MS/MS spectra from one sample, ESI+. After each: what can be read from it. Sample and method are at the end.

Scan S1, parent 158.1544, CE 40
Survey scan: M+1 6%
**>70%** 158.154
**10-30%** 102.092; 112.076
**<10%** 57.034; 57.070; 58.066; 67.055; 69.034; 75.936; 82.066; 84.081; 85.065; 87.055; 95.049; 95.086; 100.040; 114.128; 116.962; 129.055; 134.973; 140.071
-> Ion formula C9H20NO+; adduct and structure open. RT = 1545 s.
Annotated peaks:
- 158.154 precursor
- 102.092 C5H12NO+
- 95.086 C7H11+
- 85.065 C5H9O+
- 84.081 C5H10N+
- 69.034 C4H5O+
- 58.066 C3H8N+
- 57.070 C4H9+

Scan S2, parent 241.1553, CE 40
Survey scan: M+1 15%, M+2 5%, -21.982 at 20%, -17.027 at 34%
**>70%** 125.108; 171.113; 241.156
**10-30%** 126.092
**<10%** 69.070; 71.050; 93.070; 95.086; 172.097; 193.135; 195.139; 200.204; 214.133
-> Ion formula C12H21N2O3+; adduct and structure open. Class: Carboxylic acids and derivatives. RT = 1548 s.
Annotated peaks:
- 241.156 precursor
- 172.097 C8H14NO3+
- 171.113 C8H15N2O2+
- 126.092 C7H12NO+
- 125.108 C7H13N2+
- 71.050 C4H7O+

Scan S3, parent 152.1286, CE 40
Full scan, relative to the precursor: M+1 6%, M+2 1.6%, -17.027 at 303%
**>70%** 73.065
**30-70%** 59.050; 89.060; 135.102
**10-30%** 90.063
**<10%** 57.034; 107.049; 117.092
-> Likely formula C6H14O3 ([M+NH4]+, ion C6H18NO3+). Class: Organooxygen compounds. RT = 1543 s.
Candidates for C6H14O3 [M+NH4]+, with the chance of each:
- 2-(2-Ethoxyethoxy)ethanol, CCOCCOCCO (0.60)
- something else (0.40)
Annotated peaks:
- 135.102 C6H15O3+
- 117.092 C6H13O2+
- 89.060 C4H9O2+
- 73.065 C4H9O+
- 59.050 C3H7O+

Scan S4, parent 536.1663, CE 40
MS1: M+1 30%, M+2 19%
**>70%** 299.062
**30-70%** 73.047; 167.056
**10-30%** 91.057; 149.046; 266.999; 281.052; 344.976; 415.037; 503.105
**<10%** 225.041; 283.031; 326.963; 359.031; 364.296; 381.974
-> No confident match or formula. RT = 1544 s

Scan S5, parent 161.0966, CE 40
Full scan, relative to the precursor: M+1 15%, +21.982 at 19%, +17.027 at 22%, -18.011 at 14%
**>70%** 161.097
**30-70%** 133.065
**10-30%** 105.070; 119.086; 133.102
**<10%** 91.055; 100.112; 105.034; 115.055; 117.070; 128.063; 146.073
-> Ion formula C11H13O+; adduct and structure open. RT = 1542 s.
Annotated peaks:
- 161.097 precursor
- 146.073 C10H10O+•
- 133.102 C10H13+
- 133.065 C9H9O+
- 119.086 C9H11+
- 117.070 C9H9+
- 115.055 C9H7+
- 105.070 C8H9+
- 105.034 C7H5O+
- 91.055 C7H7+

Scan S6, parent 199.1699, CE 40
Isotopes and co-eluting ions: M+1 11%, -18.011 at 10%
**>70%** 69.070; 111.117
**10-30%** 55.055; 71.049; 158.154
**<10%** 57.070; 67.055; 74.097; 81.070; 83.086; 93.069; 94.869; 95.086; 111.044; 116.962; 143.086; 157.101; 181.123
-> Ion formula C12H23O2+; adduct and structure open. RT = 1544 s.
Annotated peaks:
- 111.117 C8H15+
- 83.086 C6H11+
- 81.070 C6H9+
- 71.049 C4H7O+
- 69.070 C5H9+
- 57.070 C4H9+
- 55.055 C4H7+

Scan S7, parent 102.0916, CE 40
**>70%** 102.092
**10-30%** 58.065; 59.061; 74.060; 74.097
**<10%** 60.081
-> Ion formula C5H12NO+; adduct and structure open. RT = 1544 s.
Annotated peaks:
- 102.092 precursor
- 74.097 C4H12N+
- 74.060 C3H8NO+
- 60.081 C3H10N+
- 58.065 C3H8N+

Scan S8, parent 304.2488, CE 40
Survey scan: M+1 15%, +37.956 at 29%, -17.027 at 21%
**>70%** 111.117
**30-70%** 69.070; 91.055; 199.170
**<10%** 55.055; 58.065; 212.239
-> Ion formula C16H34NO4+; adduct and structure open. Class: Carboxylic acids and derivatives. RT = 1547 s.
Annotated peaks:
- 212.239 C14H30N+
- 199.170 C12H23O2+
- 111.117 C8H15+
- 91.055 C7H7+
- 69.070 C5H9+
- 55.055 C4H7+

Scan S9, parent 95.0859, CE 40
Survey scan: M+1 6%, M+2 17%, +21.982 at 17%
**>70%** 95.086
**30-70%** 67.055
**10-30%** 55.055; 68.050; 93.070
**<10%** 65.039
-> Ion formula C7H11+; adduct and structure open. RT = 1548 s.
Annotated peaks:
- 95.086 precursor
- 67.055 C5H7+
- 65.039 C5H5+
- 55.055 C4H7+

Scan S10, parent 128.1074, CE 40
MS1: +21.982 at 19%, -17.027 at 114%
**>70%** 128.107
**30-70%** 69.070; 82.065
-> Ion formula C7H14NO+; adduct and structure open. Another ion of the same compound would help confirm this. RT = 1547 s.
Annotated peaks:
- 128.107 precursor
- 69.070 C5H9+

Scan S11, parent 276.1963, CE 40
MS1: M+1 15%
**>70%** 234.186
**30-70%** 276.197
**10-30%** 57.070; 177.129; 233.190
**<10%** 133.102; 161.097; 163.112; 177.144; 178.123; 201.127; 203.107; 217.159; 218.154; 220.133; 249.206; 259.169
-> Ion formula C17H26NO2+; adduct and structure open. RT = 1543 s.
Candidates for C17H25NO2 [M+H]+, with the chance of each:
- CC(C)(C)c1cc(C2CC(=O)N2)cc(C(C)(C)C)c1O (in silico) (0.10)
- 3-(3,5-ditert-butyl-2-hydroxyphenyl)prop-2-enamide, CC(C)(C)c1cc(C=CC(N)=O)c(O)c(C(C)(C)C)c1 (0.03)
- something else (0.87)
Annotated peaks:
- 276.197 precursor
- 234.186 C15H24NO+
- 233.190 C16H25O+
- 220.133 C13H18NO2+
- 217.159 C15H21O+
- 178.123 C11H16NO+
- 161.097 C11H13O+
- 57.070 C4H9+

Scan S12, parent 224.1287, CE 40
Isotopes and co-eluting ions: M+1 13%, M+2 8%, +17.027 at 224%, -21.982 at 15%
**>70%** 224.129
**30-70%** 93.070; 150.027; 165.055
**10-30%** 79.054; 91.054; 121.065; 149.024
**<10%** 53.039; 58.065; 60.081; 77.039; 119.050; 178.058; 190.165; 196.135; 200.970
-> Ion formula C12H18NO3+; adduct and structure open. RT = 1546 s.
Candidates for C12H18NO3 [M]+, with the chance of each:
- tyrosine betaine, C[N+](C)(C)C(Cc1ccc(O)cc1)C(=O)O (0.10)
- C[N+](C)(C)CC(OC(=O)O)c1ccccc1 (in silico) (0.05)
- something else (0.85)
Annotated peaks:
- 224.129 precursor
- 196.135 C11H18NO2+
- 165.055 C9H9O3+
- 121.065 C8H9O+
- 119.050 C8H7O+
- 93.070 C7H9+
- 91.054 C7H7+
- 79.054 C6H7+
- 77.039 C6H5+
- 60.081 C3H10N+
- 58.065 C3H8N+
- 53.039 C4H5+

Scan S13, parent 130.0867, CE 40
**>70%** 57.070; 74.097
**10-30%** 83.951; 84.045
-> Likely formula C6H11NO2 ([M+H]+, ion C6H12NO2+). RT = 1543 s.
Candidates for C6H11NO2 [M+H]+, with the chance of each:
- Pipecolic acid, O=C(O)C1CCCCN1 (0.38)
- N-(2-methylpropyl)-2-oxoacetamide, CC(C)CNC(=O)C=O (0.04)
- something else (0.58)
Annotated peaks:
- 84.045 C4H6NO+
- 74.097 C4H12N+
- 57.070 C4H9+

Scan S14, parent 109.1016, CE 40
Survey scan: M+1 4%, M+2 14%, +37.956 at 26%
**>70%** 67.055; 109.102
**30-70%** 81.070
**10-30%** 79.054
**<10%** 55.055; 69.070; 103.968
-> Ion formula C8H13+; adduct and structure open. RT = 1544 s.
Annotated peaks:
- 109.102 precursor
- 81.070 C6H9+
- 79.054 C6H7+
- 69.070 C5H9+
- 67.055 C5H7+
- 55.055 C4H7+

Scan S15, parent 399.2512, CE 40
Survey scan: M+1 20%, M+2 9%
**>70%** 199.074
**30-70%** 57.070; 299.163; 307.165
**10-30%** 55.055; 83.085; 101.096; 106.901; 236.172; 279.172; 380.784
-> Tri(butoxyethyl)phosphate, CCCCOCCOP(=O)(OCCOCCCC)OCCOCCCC or a close isomer (C18H39O7P, [M+H]+). Class: Organic phosphoric acids and derivatives. RT = 1543 s.
Candidates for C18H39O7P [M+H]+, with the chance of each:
- Tri(butoxyethyl)phosphate, CCCCOCCOP(=O)(OCCOCCCC)OCCOCCCC (0.40)
- tris[2-(2-methylpropoxy)ethyl] phosphate, CC(C)COCCOP(=O)(OCCOCC(C)C)OCCOCC(C)C (0.04)
- something else (0.56)
Annotated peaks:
- 299.163 C12H28O6P+
- 279.172 C13H28O4P+
- 199.074 C6H16O5P+
- 101.096 C6H13O+
- 83.085 C6H11+
- 57.070 C4H9+
- 55.055 C4H7+

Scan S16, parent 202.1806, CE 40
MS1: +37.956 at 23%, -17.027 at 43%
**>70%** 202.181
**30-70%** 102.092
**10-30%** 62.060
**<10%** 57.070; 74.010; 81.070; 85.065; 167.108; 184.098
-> C11H23NO2, [M+H]+: 4-Hydroxy-1-(2-hydroxyethyl)-2,2,6,6-tetramethylpiperidine or an isomer (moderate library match). CC1(C)CC(O)CC(C)(C)N1CCO. RT = 1545 s.
Annotated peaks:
- 202.181 precursor
- 102.092 C5H12NO+
- 85.065 C5H9O+
- 81.070 C6H9+
- 62.060 C2H8NO+
- 57.070 C4H9+

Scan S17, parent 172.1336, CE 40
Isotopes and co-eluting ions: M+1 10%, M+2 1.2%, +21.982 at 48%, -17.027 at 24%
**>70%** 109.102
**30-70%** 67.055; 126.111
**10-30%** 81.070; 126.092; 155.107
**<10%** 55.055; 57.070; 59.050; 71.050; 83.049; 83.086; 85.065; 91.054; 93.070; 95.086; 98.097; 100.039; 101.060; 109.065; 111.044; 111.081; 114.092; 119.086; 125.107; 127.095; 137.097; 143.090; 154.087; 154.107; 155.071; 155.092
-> Ion formula C9H18NO2+; adduct and structure open. RT = 1546 s.
Annotated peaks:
- 155.107 C9H15O2+
- 119.086 C9H11+
- 109.102 C8H13+
- 101.060 C5H9O2+
- 95.086 C7H11+
- 83.086 C6H11+
- 83.049 C5H7O+
- 81.070 C6H9+
- 67.055 C5H7+
- 59.050 C3H7O+
- 57.070 C4H9+
- 55.055 C4H7+

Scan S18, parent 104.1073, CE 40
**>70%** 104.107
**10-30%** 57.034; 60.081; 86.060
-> Ion formula C5H14NO+; adduct and structure open. RT = 1549 s.
Annotated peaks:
- 104.107 precursor
- 60.081 C3H10N+
- 57.034 C3H5O+

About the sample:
MS platform: Thermo Q Exactive HF-X Orbitrap
Study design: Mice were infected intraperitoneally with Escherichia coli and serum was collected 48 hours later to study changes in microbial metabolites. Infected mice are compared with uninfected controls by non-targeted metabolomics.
Method: positive ion data-dependent MS/MS
Run type: pooled QC
Run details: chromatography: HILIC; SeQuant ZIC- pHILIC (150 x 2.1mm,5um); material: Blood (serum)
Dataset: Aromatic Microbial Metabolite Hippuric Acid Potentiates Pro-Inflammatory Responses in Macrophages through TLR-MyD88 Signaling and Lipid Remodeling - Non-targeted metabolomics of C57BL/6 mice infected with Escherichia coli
